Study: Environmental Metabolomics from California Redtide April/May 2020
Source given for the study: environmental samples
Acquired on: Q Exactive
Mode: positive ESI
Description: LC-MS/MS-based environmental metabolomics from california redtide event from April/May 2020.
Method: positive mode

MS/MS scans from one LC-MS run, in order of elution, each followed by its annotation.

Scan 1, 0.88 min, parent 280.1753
86.0606; 3 C4H8NO+ (loss of C8H18O5) / 87.0446; 3 C4H7O2+ (loss of C8H19NO4) / 88.0762; 9 C4H10NO+ (loss of C8H16O5) / 104.0710; 2 C4H10NO2+ (loss of C8H16O4) / 132.1020; 3 C6H14NO2+ (loss of C6H12O4) / 164.9205; 2 / 166.1073; 6 C6H16NO4+ (loss of C6H10O2) / 174.1125; 12 C8H16NO3+ (loss of C4H10O3) / 188.1281; 22 C9H18NO3+ (loss of C3H8O3) / 218.1387; 4 C10H20NO4+ (loss of C2H6O2) / 232.1541; 10 C11H22NO4+ (loss of CH4O2) / 262.1290; 3 / 262.1649; 3 C12H24NO5+ (loss of H2O) / 280.1757; 100 C12H26NO6+ (precursor)
Call: Composition C12H26NO6+; not identified further. Estimated probability 0.99.

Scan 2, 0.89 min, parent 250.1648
88.0762; 26 C4H10NO+ (loss of C7H14O4) / 101.0602; 11 C5H9O2+ (loss of C6H15NO3) / 126.0916; 2 C7H12NO+ (loss of C4H12O4) / 132.1021; 2 C6H14NO2+ (loss of C5H10O3) / 150.1122; 5 C6H16NO3+ (loss of C5H8O2) / 164.9204; 8 / 168.0972; 2 / 170.1177; 2 C9H16NO2+ (loss of C2H8O3) / 188.1281; 38 C9H18NO3+ (loss of C2H6O2) / 188.1642; 14 C10H22NO2+ (loss of CH2O3) / 220.1273; 7 / 232.0822; 13 / 232.1547; 5 C11H22NO4+ (loss of H2O) / 250.1652; 100 C11H24NO5+ (precursor)
Call: Ion C11H24NO5+, likely [M+H]+ of C11H23NO5; structure open. Estimated probability 0.94.

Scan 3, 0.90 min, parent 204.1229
85.0290; 100 C4H5O2+ (loss of C5H13NO2) / 87.0445; 11 C4H7O2+ (loss of C5H11NO2) / 114.0916; 3 / 118.0864; 60 C5H12NO2+ (loss of C4H6O2) / 128.9509; 8 / 142.0859; 4 / 144.1019; 4 C7H14NO2+ (loss of C2H4O2) / 145.0496; 15 C6H9O4+ (loss of C3H9N) / 146.9615; 3 / 159.1125; 3 / 160.0969; 3 / 204.1228; 51 C9H18NO4+ (precursor)
Call: Composition C9H18NO4+; not identified further. Estimated probability 1.00.
